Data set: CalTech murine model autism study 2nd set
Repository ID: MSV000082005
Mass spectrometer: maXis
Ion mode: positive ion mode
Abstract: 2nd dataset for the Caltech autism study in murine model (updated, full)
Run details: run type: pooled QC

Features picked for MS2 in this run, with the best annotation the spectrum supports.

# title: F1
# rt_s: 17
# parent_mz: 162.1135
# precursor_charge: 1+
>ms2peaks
162.1132 100 = precursor
103.0387 4 = C4H7O3+
116.0715 3 = C5H10NO2+
84.0442 2 = C4H6NO+
102.0895 2
130.0509 2
77.1117 1
103.0599 1
122.0534 1
144.0718 1
121.0464 1
145.0479 1
Call: Ion formula C7H16NO3+; adduct and structure open.

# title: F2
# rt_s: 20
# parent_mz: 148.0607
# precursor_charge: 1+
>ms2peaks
148.0601 100 = precursor
130.0506 45 = C5H8NO3+
84.0441 31 = C4H6NO+
102.0552 28 = C4H8NO2+
104.0519 13
133.0334 10
130.0882 6
131.0180 4
84.0790 3
85.0467 3
131.0924 2
102.0932 1
Call: Ion formula C5H10NO4+; adduct and structure open. Likely class: Carboxylic acids and derivatives. May be an in-source fragment.

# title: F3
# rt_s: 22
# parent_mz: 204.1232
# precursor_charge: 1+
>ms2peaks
204.1223 100 = precursor
85.0280 20 = C4H5O2+
113.0201 19
102.0553 4 = C4H8NO2+
145.0502 4 = C6H9O4+
144.1021 3 = C7H14NO2+
151.0213 3
92.0120 2
88.0863 2
129.0193 2
187.0583 2
115.0343 2
86.9902 2
113.0678 2
159.0786 2
158.0803 2 = C7H12NO3+
199.9931 2
201.9876 2
150.9706 1
132.0645 1
133.0074 1
186.0705 1
Call: Ion formula C9H18NO4+; adduct and structure open.
Chance of each structure for C9H18NO4 [M]+: 13% Acetylcarnitine, CC(=O)OC(CC(=O)O)C[N+](C)(C)C; 87% other

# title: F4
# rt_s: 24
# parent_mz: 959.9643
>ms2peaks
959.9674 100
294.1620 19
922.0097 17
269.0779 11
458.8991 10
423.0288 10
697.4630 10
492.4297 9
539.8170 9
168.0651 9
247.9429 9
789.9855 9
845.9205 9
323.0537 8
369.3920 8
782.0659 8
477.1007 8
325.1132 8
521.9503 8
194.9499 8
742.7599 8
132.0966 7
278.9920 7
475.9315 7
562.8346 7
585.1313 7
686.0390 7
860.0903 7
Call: Not annotated.

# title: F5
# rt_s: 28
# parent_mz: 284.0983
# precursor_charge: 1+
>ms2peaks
152.0549 100 = C4H10NO5+
153.0531 14 = C6H7N3O2+•
153.0368 13
135.0291 9 = C4H7O5+
237.0769 9
148.1215 8
187.0649 8
281.0490 7
146.0073 6
166.0574 6
150.9268 5
128.9819 5 = C4HO5+
136.0737 5
203.1624 5
110.1044 4
234.0199 4
284.1021 4 = precursor
162.0075 3
150.0615 3
Call: Ion formula C10H14N5O5+; adduct and structure open.

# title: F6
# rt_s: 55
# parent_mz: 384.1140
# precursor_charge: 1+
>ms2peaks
252.0744 100 = C11H12N2O5+•
162.0751 22
384.1172 19 = precursor
252.9937 13
136.0610 13
188.0594 12
192.0554 11
308.2720 9
265.1407 8
243.1326 8
173.1202 7
278.0014 6
361.9040 6
148.0610 6
156.0882 6
217.0972 6
236.0066 6
361.1964 6
246.9776 5
228.1023 5
269.9737 5
306.0269 5
331.2141 5
152.0543 4
190.0637 4
189.0609 3
Call: Level 3: C14H17N5O8 | [M+H]+ | S-N6-succinyladenosine or isomer | O=C(O)CC(Nc1ncnc2c1ncn2C1OC(CO)C(O)C1O)C(=O)O

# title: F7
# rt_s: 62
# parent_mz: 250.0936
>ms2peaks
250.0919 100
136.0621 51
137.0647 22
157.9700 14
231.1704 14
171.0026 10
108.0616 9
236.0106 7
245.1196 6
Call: Unassigned.

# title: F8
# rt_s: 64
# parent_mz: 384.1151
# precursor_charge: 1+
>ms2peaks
252.0728 100 = C9H10N5O4+
384.1153 65 = precursor
192.0533 19 = C9H8N2O3+•
206.0680 14 = C8H8N5O2+
136.0637 13 = C7H8N2O+•
162.0739 12
188.0610 12
253.0770 8
234.0620 8
313.2074 7
250.0939 5
279.9953 4
254.0791 4
Call: C14H17N5O8, [M+H]+: S-N6-succinyladenosine or an isomer (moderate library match). O=C(O)CC(Nc1ncnc2c1ncn2C1OC(CO)C(O)C1O)C(=O)O

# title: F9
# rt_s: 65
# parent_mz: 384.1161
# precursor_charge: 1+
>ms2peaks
252.0738 100 = C9H10N5O4+
384.1149 73 = precursor
162.0770 16
234.0637 12 = C11H10N2O4+•
192.0511 11
188.0602 10
206.0698 8
136.0632 7
152.0584 5
206.0494 3
Call: Level 3: C14H17N5O8 | [M+H]+ | S-N6-succinyladenosine or isomer | O=C(O)CC(Nc1ncnc2c1ncn2C1OC(CO)C(O)C1O)C(=O)O

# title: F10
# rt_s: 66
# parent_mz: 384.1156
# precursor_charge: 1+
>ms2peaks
252.0730 100 = C9H10N5O4+ (piece *n1cnc2c(NC(CC(=O)O)C(=O)O)ncnc21)
384.1151 43 = precursor
162.0781 16 = C7H8N5+
253.0762 12
188.0579 9
192.0512 8
206.0691 5
136.0599 5 = C4H10NO4+
234.0610 4 = C8H12NO7+
Call: Neutral formula C14H17N5O8 ([M+H]+); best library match S-N6-succinyladenosine, SMILES c1(NC(CC(=O)O)C(=O)O)ncnc2c1ncn2C1OC(CO)C(O)C1O. Stereochemistry is not determined.

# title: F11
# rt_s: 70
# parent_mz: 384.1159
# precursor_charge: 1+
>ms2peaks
384.1161 100 = precursor
252.0727 100 = C9H10N5O4+ (piece *n1cnc2c(NC(CC(=O)O)C(=O)O)ncnc21)
162.0771 17
192.0527 14
188.0564 11
136.0630 8
206.0674 8 = C8H8N5O2+
253.0768 7
234.0602 5 = C8H12NO7+
Call: [M+H]+ of S-N6-succinyladenosine (C14H17N5O8); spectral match. O=C(O)CC(Nc1ncnc2c1ncn2C1OC(CO)C(O)C1O)C(=O)O No standard was run, so an isomer is possible.

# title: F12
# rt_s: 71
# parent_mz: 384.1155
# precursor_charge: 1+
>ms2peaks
252.0735 100 = C9H10N5O4+ (piece *n1cnc2c(NC(CC(=O)O)C(=O)O)ncnc21)
384.1161 98 = precursor
162.0793 15 = C9H10N2O+•
188.0562 10
192.0526 9 = C7H6N5O2+
136.0622 9 = C5H6N5+ protonated adenine
253.0756 8
234.0621 7
Call: Putatively S-N6-succinyladenosine (C14H17N5O8, [M+H]+): O=C(O)CC(Nc1ncnc2c1ncn2C1OC(CO)C(O)C1O)C(=O)O

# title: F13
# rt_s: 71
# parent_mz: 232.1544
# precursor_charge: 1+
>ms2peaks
232.1546 100 = precursor
85.0283 20 = C4H5O2+
173.0826 11
129.1048 2
208.9750 2
86.0323 2
144.0960 2
140.9906 2
130.0540 1
132.1035 1
137.0634 1
174.0863 1
175.1220 1
138.0683 1
85.0606 1
129.0555 1 = C6H9O3+
155.0674 1
179.9257 1
Call: Ion formula C11H22NO4+; adduct and structure open.

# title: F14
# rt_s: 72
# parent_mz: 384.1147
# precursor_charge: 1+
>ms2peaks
252.0729 100 = C9H10N5O4+ (piece *n1cnc2c(NC(CC(=O)O)C(=O)O)ncnc21)
384.1145 100 = precursor
162.0777 13 = C7H8N5+
192.0513 9
188.0570 9 = C8H6N5O+
253.0750 8
234.0613 8
136.0632 7
206.0656 4 = C7H12NO6+
Call: [M+H]+, C14H17N5O8, O=C(O)CC(Nc1ncnc2c1ncn2C1OC(CO)C(O)C1O)C(=O)O, S-N6-succinyladenosine [level 2]

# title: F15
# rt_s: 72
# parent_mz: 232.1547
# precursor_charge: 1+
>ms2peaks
232.1552 100 = precursor
85.0277 27 = C4H5O2+
173.0799 6
86.0978 3
144.1011 1 = C7H14NO2+
173.0157 1
129.0995 1
207.9633 1
208.9764 1
223.0523 1
Call: [M+H]+ of CAR 4:0, C11H21NO4 (rule-based lipid annotation).

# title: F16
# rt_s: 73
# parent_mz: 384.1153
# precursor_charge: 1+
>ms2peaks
252.0729 100 = C9H10N5O4+ (piece *n1cnc2c(NC(CC(=O)O)C(=O)O)ncnc21)
384.1148 92 = precursor
162.0777 15 = C7H8N5+
188.0567 12 = C8H6N5O+
192.0508 11
136.0610 8
234.0617 7
253.0755 7
206.0666 6
Call: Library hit: S-N6-succinyladenosine; C14H17N5O8; [M+H]+; O=C(O)CC(Nc1ncnc2c1ncn2C1OC(CO)C(O)C1O)C(=O)O. No standard was run, so an isomer is possible.

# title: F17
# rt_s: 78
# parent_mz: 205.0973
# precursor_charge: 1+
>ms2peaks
188.0706 100 = C11H10NO2+
205.0972 30 = precursor
146.0604 22 = C9H8NO+
189.0739 11
118.0650 6 = C8H8N+
159.0926 5 = C10H11N2+
144.0804 5 = C10H10N+
Call: C11H12N2O2, seen as [M+H]+. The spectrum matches Tryptophan, NC(Cc1c[nH]c2ccccc12)C(=O)O (MSI level 2). Ambiguous: O=C(O)CNCc1c[nH]c2ccccc12 fits too.

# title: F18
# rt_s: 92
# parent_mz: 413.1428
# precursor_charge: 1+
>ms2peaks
281.1010 100
136.0625 54 = C5H6N5+
162.0404 28
120.0662 6 = C4H10NO3+
268.1052 6
282.1053 5
413.1397 5
137.0662 5
290.0158 3
144.0954 3
292.1269 3
279.2517 3
373.0309 3
Call: Tentative: N6-Threonylcarbamoyladenosine (C15H20N6O8, [M+H]+), CC(O)C(NC(=O)Nc1ncnc2c1ncn2C1OC(CO)C(O)C1O)C(=O)O, or a close isomer.

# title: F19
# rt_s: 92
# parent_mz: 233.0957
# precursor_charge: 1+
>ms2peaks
233.0951 100 = precursor
130.0689 20 = C6H12NS+
216.0684 12 = C9H14NO3S+
113.0428 3 = C6H9S+
217.0716 3
208.9734 2
175.9817 2
204.9474 2
155.1036 2
186.1462 2
144.0161 1
179.0289 1
116.0149 1
132.1110 1
132.9591 1
174.0605 1
217.0261 1
164.9852 1
209.9785 1
179.0536 1
183.1191 1
131.0690 1
177.0313 1
218.0649 1
144.9331 1
200.0693 1
85.0077 1
Call: Ion formula C9H17N2O3S+; adduct and structure open.

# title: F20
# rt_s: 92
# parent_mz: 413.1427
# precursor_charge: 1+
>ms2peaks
281.0991 100 = C10H13N6O4+
136.0613 66
162.0416 41 = C6H4N5O+
413.1382 10 = precursor
163.0424 9
282.1047 9
120.0666 7
137.0556 4
119.0388 4
183.1253 3
101.0388 3
162.0159 3
Call: Formula C15H20N6O8, ion [M+H]+. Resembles N6-Threonylcarbamoyladenosine (CC(O)C(NC(=O)Nc1ncnc2c1ncn2C1OC(CO)C(O)C1O)C(=O)O) but not peak for peak; possibly an isomer.

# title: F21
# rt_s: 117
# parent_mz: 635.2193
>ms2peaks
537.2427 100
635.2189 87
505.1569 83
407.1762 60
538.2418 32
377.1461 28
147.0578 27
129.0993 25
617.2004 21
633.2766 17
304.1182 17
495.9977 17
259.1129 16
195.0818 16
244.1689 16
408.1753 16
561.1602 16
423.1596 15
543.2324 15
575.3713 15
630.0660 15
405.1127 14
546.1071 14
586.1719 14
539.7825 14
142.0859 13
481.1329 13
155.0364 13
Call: Not annotated.

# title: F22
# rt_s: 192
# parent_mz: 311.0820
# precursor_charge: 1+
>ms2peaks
311.0815 100 = precursor
156.0775 22 = C6H10N3O2+
156.0108 20 = C6H6NO2S+
108.0444 6 = C6H6NO+
245.1069 4
173.0587 4 = C9H7N3O+•
92.0477 3
218.0262 3 = C11H8NO2S+
141.0537 2
157.0751 2
155.0687 2
230.0784 1
158.0051 1
154.0596 1
157.0130 1
246.1035 1
124.0506 1
309.1367 1
109.0490 1
Call: Ion formula C12H15N4O4S+; adduct and structure open.
